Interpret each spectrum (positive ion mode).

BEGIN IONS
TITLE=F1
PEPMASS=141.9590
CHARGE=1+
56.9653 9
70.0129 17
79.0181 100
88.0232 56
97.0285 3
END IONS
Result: No annotation. Observed at 270 s.

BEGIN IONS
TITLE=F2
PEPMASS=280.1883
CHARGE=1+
64.0073 3
69.0702 4 C5H9+
69.9253 3
81.0701 16 C6H9+
82.9451 12
83.0859 3 C6H11+
85.0649 4 C5H9O+
90.9768 5
93.0700 4 C7H9+
95.0856 14 C7H11+
109.1013 4 C8H13+
113.0963 4 C7H13O+
121.1015 5 C9H13+
123.1172 4 C9H15+
133.1016 4 C10H13+
193.1208 6 C10H18NaO2+ (C4H9NO lost)
193.8630 3
216.7890 3
263.2007 4
280.1883 100 C14H27NNaO3+ (precursor)
END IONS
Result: Composition C14H27NNaO3+; not identified further. Another ion of the same compound would help confirm this. (p = 0.98). Observed at 268 s.

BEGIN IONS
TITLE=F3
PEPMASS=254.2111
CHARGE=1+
55.0547 26 C4H7+
57.0704 39 C4H9+
60.0449 31
67.0546 44 C5H7+
69.0702 76 C5H9+
71.0858 18 C5H11+
81.0701 77 C6H9+
83.0857 60 C6H11+
93.0699 24 C7H9+
95.0856 100 C7H11+
97.1013 46 C7H13+
99.0442 21 C5H7O2+
107.0857 19 C8H11+
109.1014 78 C8H13+
111.1171 22 C8H15+
119.0861 17 C9H11+
121.1015 23 C9H13+
135.1174 36 C10H15+
155.1071 21 C9H15O2+ (C6H13N lost)
212.2379 48
219.1746 27 C15H23O+ (H2O + NH3 lost)
237.1851 86 C15H25O2+ (NH3 lost)
END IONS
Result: Composition C15H28NO2+; not identified further. (p = 1.00). Observed at 274 s.

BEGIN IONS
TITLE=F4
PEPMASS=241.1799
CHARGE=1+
71.0495 19 C4H7O+
80.9480 13
81.0701 36 C6H9+
85.0649 15
91.0544 12 C7H7+
93.0700 15 C7H9+
95.0856 47 C7H11+
97.0650 24 C6H9O+
105.0701 17 C8H9+
107.0858 19 C8H11+
109.1014 16 C8H13+
111.0806 12 C7H11O+
121.1017 15 C9H13+
123.0807 12 C8H11O+
135.1173 16 C10H15+
145.1015 15 C11H13+ (C3H12O3 lost)
147.1171 41 C11H15+ (C3H10O3 lost)
159.9691 12
187.1487 15 C14H19+ (3 H2O lost)
223.1694 100 C14H23O2+ (H2O lost)
224.1727 15
241.1797 30 C14H25O3+ (precursor)
END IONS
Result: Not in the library, but it fragments like FA 18:2;O offset by -56.0626 = -C4H8. (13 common, 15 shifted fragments) Ion C14H25O3+, neutral C14H24O3. The formula is firmer than the structure. Observed at 215 s.

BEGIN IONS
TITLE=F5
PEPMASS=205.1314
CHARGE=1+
80.9479 2
116.0532 11
130.0502 2
141.0551 6
146.0605 2
178.1206 77 C9H17NNaO+ (HCN lost)
179.1237 6
188.0709 5
205.1315 100 C10H18N2NaO+ (precursor)
END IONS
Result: Composition C10H18N2NaO+; not identified further. (p = 0.94). Observed at 169 s.

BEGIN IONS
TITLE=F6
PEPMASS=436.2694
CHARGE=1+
59.0225 1
69.0338 5 C4H5O+
69.0703 1 C5H9+
83.0492 1 C5H7O+
89.0597 1
111.0445 1 C6H7O2+
121.0373 1
122.0604 1
147.9955 1
151.9025 1
154.0673 1
274.2162 5 C18H28NO+
290.2115 29 C18H28NO2+
291.2158 2
308.2218 4 C18H30NO3+
314.8369 1
418.2586 1 C24H36NO5+ (H2O lost)
436.2696 100 C24H38NO6+ (precursor)
END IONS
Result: Composition C24H38NO6+; not identified further. (p = 0.91). Observed at 208 s.

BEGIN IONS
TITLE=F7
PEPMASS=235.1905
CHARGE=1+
57.0704 8 C4H9+
69.0702 7
73.0651 2 C4H9O+
85.1013 58 C6H13+
86.1047 4
89.0598 100 C4H9O2+
90.0632 4
102.0551 9
107.0704 4 C4H11O3+
129.1278 3 C8H17O+
133.0863 17 C6H13O3+
151.0967 18 C6H15O4+ (C6H12 lost)
159.0653 13
160.0605 4
172.9781 3
189.0873 2
218.1906 5
END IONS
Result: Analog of Tetraethyleneglycol monobutyl ether (CCCCOCCOCCOCCOCCO); mass difference -15.9949, -O. 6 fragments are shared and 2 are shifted. Ion C12H27O4+, neutral C12H26O4. Reads as one oxygen fewer (a deoxy form). Treat the relationship as a lead only. Observed at 225 s.

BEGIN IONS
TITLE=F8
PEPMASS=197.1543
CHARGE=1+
57.0704 6 C4H9+
69.0702 13 C5H9+
71.0494 21 C4H7O+
74.0967 16
74.9311 14
81.0701 18 C6H9+
91.0543 8 C7H7+
93.0701 28 C7H9+
95.0492 6 C6H7O+
95.0857 17 C7H11+
105.0701 21 C8H9+ (C4H12O2 lost)
109.1014 35 C8H13+ (C4H8O2 lost)
115.9644 34
119.0859 57 C9H11+ (C3H10O2 lost)
121.1015 100 C9H13+ (C3H8O2 lost)
123.0808 6 C8H11O+ (C4H10O lost)
126.9557 6
133.1013 6 C10H13+ (C2H8O2 lost)
133.9753 13
161.1327 51 C12H17+ (2 H2O lost)
181.1225 7 C11H17O2+ (CH4 lost)
197.1548 6 C12H21O2+ (precursor)
END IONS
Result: Composition C12H21O2+; not identified further. (p = 0.92). Observed at 227 s.

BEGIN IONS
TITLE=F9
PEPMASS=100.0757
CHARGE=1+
55.0548 93 C4H7+ (CH3NO lost)
56.0581 5
56.9653 2
57.0704 85 C4H9+ (HNCO lost)
58.0737 4
59.0608 58
60.0448 22 C2H6NO+ (C3H4 lost)
72.0811 6 C4H10N+ (CO lost)
82.0652 2
83.0493 79 C5H7O+ (NH3 lost)
83.0857 3
84.0526 5
100.0758 100 C5H10NO+ (precursor)
END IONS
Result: Composition C5H10NO+; not identified further. (p = 1.00). Observed at 167 s.

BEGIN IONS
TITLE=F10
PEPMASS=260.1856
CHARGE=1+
73.0651 8 C4H9O+
81.0701 24 C6H9+
83.0857 10 C6H11+
90.9767 67
95.0855 14 C7H11+
99.0805 9 C6H11O+
105.0699 8 C8H9+
107.0855 9 C8H11+
109.0650 9 C7H9O+
121.1013 9 C9H13+
135.0033 8
161.1324 23 C12H17+ (CH9NO4 lost)
163.1481 10 C12H19+ (CH7NO4 lost)
176.1378 7
179.1432 13 C12H19O+ (CH7NO3 lost)
181.0858 7
181.1589 13 C12H21O+ (CH5NO3 lost)
197.1544 36 C12H21O2+ (CH5NO2 lost)
198.1860 10 C12H24NO+ (CH2O3 lost)
207.1382 24 C13H19O2+ (2 H2O + NH3 lost)
216.1959 28 C12H26NO2+ (CO2 lost)
225.1486 100 C13H21O3+ (H2O + NH3 lost)
END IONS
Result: Composition C13H26NO4+; not identified further. (p = 1.00). Observed at 204 s.

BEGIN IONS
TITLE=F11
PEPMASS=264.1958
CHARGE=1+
80.9481 2
87.0442 2 C4H7O2+
97.0649 2 C6H9O+
97.0807 2
101.0597 9 C5H9O2+
109.1013 4 C8H13+
122.0715 8
123.0445 4 C7H7O2+
124.0761 12 C7H10NO+
135.0034 7
145.0620 2
152.1068 2 C9H14NO+
171.8430 2
204.1743 2 C14H22N+ (C2H4O2 lost)
205.0864 11
212.0492 2
218.1900 3 C15H24N+ (CH2O2 lost)
224.1258 4
232.1698 28 C15H22NO+ (CH4O lost)
233.1737 4
246.1854 13 C16H24NO+ (H2O lost)
264.1960 100 C16H26NO2+ (precursor)
END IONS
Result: Composition C16H26NO2+; not identified further. (p = 0.95). Observed at 195 s.

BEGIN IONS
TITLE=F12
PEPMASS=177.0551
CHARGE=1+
56.0499 6
58.0656 8
88.0216 13
91.0543 6 C7H7+ (C3H2O3 lost)
102.0551 27
119.0495 20 C8H7O+ (C2H2O2 lost)
121.0288 4
149.0236 100 C8H5O3+ (C2H4 lost)
150.0270 11
END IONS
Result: Composition C10H9O3+; not identified further. May be an in-source fragment. (p = 0.94). Observed at 271 s.

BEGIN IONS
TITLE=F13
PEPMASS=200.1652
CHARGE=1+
58.0656 40
67.0546 33 C5H7+
69.0702 18 C5H9+
71.0494 23 C4H7O+
81.0701 87 C6H9+
85.0649 44 C5H9O+
88.9686 27
95.0856 79 C7H11+
105.0701 28 C8H9+ (C3H13NO2 lost)
114.1280 100
119.0859 18 C9H11+ (C2H11NO2 lost)
123.1171 23 C9H15+ (C2H7NO2 lost)
125.9613 15
128.9512 75
131.9748 18
135.9458 26
146.9617 50
147.1172 59 C11H15+ (2 H2O + NH3 lost)
153.9563 15
158.9615 27
165.1277 39 C11H17O+ (H2O + NH3 lost)
183.1385 16 C11H19O2+ (NH3 lost)
END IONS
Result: Composition C11H22NO2+; not identified further. (p = 0.96). Observed at 193 s.

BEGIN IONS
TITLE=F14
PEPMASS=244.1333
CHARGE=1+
69.0702 94 C5H9+
70.0735 5
130.0656 20 C9H8N+
131.0689 2
142.0655 6 C10H8N+
160.0758 35 C10H10NO+ (C5H8O lost)
161.0792 3
176.0710 13 C10H10NO2+ (C5H8 lost)
188.0711 100 C11H10NO2+ (C4H8 lost)
189.0745 13
198.1283 4
244.1334 6 C15H18NO2+ (precursor)
END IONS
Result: C15H18NO2+; most likely C15H17NO2 as [M+H]+. No structure assigned. Likely class: Indoles and derivatives. (p = 0.99). Observed at 267 s.
Candidates for C15H17NO2 [M+H]+, with the chance of each: Monaprenylindole A, CC(C)=CCc1ccc2c(CC(=O)O)c[nH]c2c1, p=0.10; CC(C)=CCOC(=O)Cc1c[nH]c2ccccc12 (in silico), p=0.06; something else, p=0.84

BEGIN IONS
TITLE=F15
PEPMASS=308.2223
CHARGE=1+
60.0448 1
80.9480 1
103.0392 1
121.0286 4 C7H5O2+
122.0604 1
126.0552 1
136.0762 1
154.0502 1
167.0342 3
179.0342 1
179.1305 1
196.0611 1
197.0453 1
232.0814 2
262.2165 2 C17H28NO+ (CH2O2 lost)
274.0924 3
290.2115 26 C18H28NO2+ (H2O lost)
291.2149 5
308.2221 100 C18H30NO3+ (precursor)
END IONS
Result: C18H30NO3+; most likely C18H29NO3 as [M+H]+. No structure assigned. (p = 0.95). Observed at 203 s.
Candidates for C18H29NO3 [M+H]+, with the chance of each: 1-hydroxy-12-(5-hydroxy-6-methylpyridin-2-yl)dodecan-6-one, Cc1nc(CCCCCCC(=O)CCCCCO)ccc1O, p=0.06; 12-(4-hydroxyanilino)dodecanoic acid, O=C(O)CCCCCCCCCCCNc1ccc(O)cc1, p=0.04; O=C(O)CC1(CN2CC3(CCCCC3)CC2=O)CCCCC1, p=0.03; something else, p=0.87

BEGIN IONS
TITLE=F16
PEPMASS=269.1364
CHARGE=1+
57.0704 2 C4H9+
67.0546 3 C5H7+
69.0702 3 C5H9+
80.9481 6
81.0701 5 C6H9+
85.0649 3 C5H9O+
95.0855 4 C7H11+
97.0647 3 C6H9O+
97.1012 4 C7H13+
107.0857 11 C8H11+
111.0808 3 C7H11O+
112.9181 2
121.1017 3 C9H13+
123.1171 3 C9H15+
131.0859 4 C10H11+
135.0808 5 C9H11O+
151.0760 3 C9H11O2+
163.0758 3 C10H11O2+
233.1544 4
251.1644 4
251.2007 3
269.1361 100 C12H22NaO5+ (precursor)
END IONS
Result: Composition C12H22NaO5+; not identified further. Another ion of the same compound would help confirm this. (p = 0.92). Observed at 226 s.

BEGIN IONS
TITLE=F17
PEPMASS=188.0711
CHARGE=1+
72.0810 2
83.0856 3
88.0216 11
102.0552 10
115.0544 2
118.0654 3
118.9498 4
120.9652 2
124.0763 2
128.0708 3
132.0812 3
142.0655 55 C10H8N+ (CH2O2 lost)
143.0685 2
144.0809 3
146.0602 3
149.0234 9
153.0914 3
160.0757 100 C10H10NO+ (CO lost)
161.0792 5
173.0835 4
188.0711 46 C11H10NO2+ (precursor)
END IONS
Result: Composition C11H10NO2+; not identified further. (p = 1.00). Observed at 267 s.

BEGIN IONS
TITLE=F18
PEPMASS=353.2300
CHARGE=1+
50.9253 4
70.9058 5
78.9013 6
80.9481 11
90.9768 6
92.0083 5
123.0423 7 C5H8NaO2+
125.0212 7 C4H6NaO3+
135.1176 6 C10H15+
137.0576 6 C6H10NaO2+
138.8170 5
265.1776 100 C14H26NaO3+ (C4H8O2 lost)
266.1810 11
335.2199 12 C18H32NaO4+ (H2O lost)
353.2297 69 C18H34NaO5+ (precursor)
END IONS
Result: C18H34NaO5+; most likely C18H34O5 as [M+Na]+. No structure assigned. (p = 0.93). Observed at 255 s.

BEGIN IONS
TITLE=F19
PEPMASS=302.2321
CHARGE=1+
57.0704 7 C4H9+
67.0547 5 C5H7+
81.0701 22 C6H9+
83.0857 7 C6H11+
85.0287 5 C4H5O2+
90.9766 5
93.0699 6 C7H9+
95.0856 16 C7H11+
107.0495 16 C7H7O+
109.0651 6 C7H9O+
109.1016 6 C8H13+
113.0596 5 C6H9O2+
119.0859 6 C9H11+
133.1016 7 C10H13+
149.1326 5 C11H17+
180.1022 10
203.1800 9 C15H23+ (CH9NO4 lost)
226.1802 19 C13H24NO2+ (C3H8O2 lost)
240.2328 5 C15H30NO+ (CH2O3 lost)
249.1849 43 C16H25O2+ (2 H2O + NH3 lost)
267.1957 100 C16H27O3+ (H2O + NH3 lost)
268.1987 10
END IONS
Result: C16H32NO4+; most likely C16H28O4 as [M+NH4]+. No structure assigned. (p = 0.95). Observed at 268 s.

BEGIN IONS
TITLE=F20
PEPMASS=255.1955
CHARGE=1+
55.0548 10 C4H7+
57.0703 14 C4H9+
69.0703 24 C5H9+
71.0495 10 C4H7O+
81.0701 44 C6H9+
83.0858 25 C6H11+
85.0650 22 C5H9O+
93.0700 12 C7H9+
95.0856 51 C7H11+
105.0700 10 C8H9+
107.0858 23 C8H11+
109.1015 28 C8H13+
113.0600 9 C6H9O2+
121.1015 30 C9H13+
123.1172 24 C9H15+
137.0967 10 C9H13O+
145.0686 10
149.1329 9 C11H17+
161.1326 14 C12H17+ (C3H10O3 lost)
195.1390 46 C12H19O2+ (C3H8O lost)
201.1647 9
237.1853 100 C15H25O2+ (H2O lost)
END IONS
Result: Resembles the [M+H]+ spectrum of b-Caryophyllene oxide (C=C1CCC2OC2(C)CCC2C1CC2(C)C, m/z 221.1900); the precursor differs by +H2O2. (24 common, 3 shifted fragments) So [M+H]+ of C15H26O3. The formula is firmer than the structure. Observed at 256 s.

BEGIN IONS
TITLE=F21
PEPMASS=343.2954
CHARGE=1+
57.0704 3
69.0702 3
77.9436 4
80.9481 6
81.0702 3
88.0760 4
93.0700 5 C7H9+
95.0856 6 C7H11+
112.0996 3
121.1015 3
123.0806 6 C8H11O+
135.1172 3
137.0965 10 C9H13O+
179.8231 3
182.1413 3
231.1758 3
240.2323 100 C15H30NO+
241.2357 20
269.0505 4
291.1958 18
295.2273 3
315.9154 3
END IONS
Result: Composition C19H39N2O3+; not identified further. Likely class: Carboxylic acids and derivatives. (p = 1.00). Observed at 255 s.

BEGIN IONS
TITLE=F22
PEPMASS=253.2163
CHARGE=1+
55.0548 28 C4H7+
57.0704 34 C4H9+
60.0448 15
67.0546 18 C5H7+
69.0703 69 C5H9+
71.0495 17 C4H7O+
79.0544 15 C6H7+
81.0700 99 C6H9+
83.0857 85 C6H11+
93.0700 44 C7H9+
95.0856 100 C7H11+
97.1013 39 C7H13+
107.0858 28 C8H11+
109.1015 54 C8H13+
111.1170 31 C8H15+
121.1015 57 C9H13+
135.1173 33 C10H15+
161.1326 16
193.1230 43
212.2379 43
235.1694 14
253.2165 35 C16H29O2+ (precursor)
END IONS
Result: Composition C16H29O2+; not identified further. Likely class: Fatty Acyls. (p = 1.00). Observed at 263 s.

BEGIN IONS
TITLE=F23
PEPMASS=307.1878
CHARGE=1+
57.0704 4 C4H9+
59.0496 57 C3H7O+
69.0451 11
69.9250 5
80.9480 5
81.0701 6 C6H9+
90.9768 7
95.0857 6 C7H11+
122.0575 8
131.0428 6
149.9428 5
197.1938 5
220.9063 11
290.2108 7
294.1566 6
294.6776 6
307.1886 100 C16H28NaO4+ (precursor)
END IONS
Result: Composition C16H28NaO4+; not identified further. Another ion of the same compound would help confirm this. (p = 0.94). Observed at 264 s.

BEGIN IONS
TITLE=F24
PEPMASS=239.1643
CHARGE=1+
55.0547 11 C4H7+
60.0449 10
67.0546 17 C5H7+
69.0702 41 C5H9+
71.0494 18 C4H7O+
81.0701 10 C6H9+
83.0857 21 C6H11+
93.0701 19 C7H9+
95.0856 49 C7H11+
97.1013 29 C7H13+
105.0700 18 C8H9+
107.0857 9 C8H11+
109.1015 26 C8H13+
111.1171 18 C8H15+
119.0858 21 C9H11+
147.1173 11 C11H15+ (C3H8O3 lost)
151.0756 18 C9H11O2+ (C5H12O lost)
175.1486 28 C13H19+ (CH2O2 + H2O lost)
193.1593 52 C13H21O+ (CH2O2 lost)
198.2224 27
221.1539 100 C14H21O2+ (H2O lost)
239.1648 10 C14H23O3+ (precursor)
END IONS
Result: Composition C14H23O3+; not identified further. (p = 1.00). Observed at 246 s.

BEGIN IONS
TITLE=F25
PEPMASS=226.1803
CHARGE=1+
69.0702 16 C5H9+
81.0701 39 C6H9+
83.0857 30 C6H11+
84.9598 24
90.9767 16
93.0700 18 C7H9+
95.0856 36 C7H11+
97.0649 15 C6H9O+
97.1013 23 C7H13+
107.0857 28 C8H11+
114.9566 22
115.9644 15
121.1015 23 C9H13+
143.9972 14
161.9697 40
162.0075 35
163.1483 43 C12H19+ (CH5NO2 lost)
173.1328 13 C13H17+ (2 H2O + NH3 lost)
180.1751 79 C12H22N+ (CH2O2 lost)
181.1591 14 C12H21O+ (CH3NO lost)
209.1542 14 C13H21O2+ (NH3 lost)
226.1803 100 C13H24NO2+ (precursor)
END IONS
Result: Composition C13H24NO2+; not identified further. (p = 1.00). Observed at 221 s.

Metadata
Sample origin: Mus musculus
Instrument: Q Exactive
Sample metadata: material: blood plasma; time: 10 weeks
Title: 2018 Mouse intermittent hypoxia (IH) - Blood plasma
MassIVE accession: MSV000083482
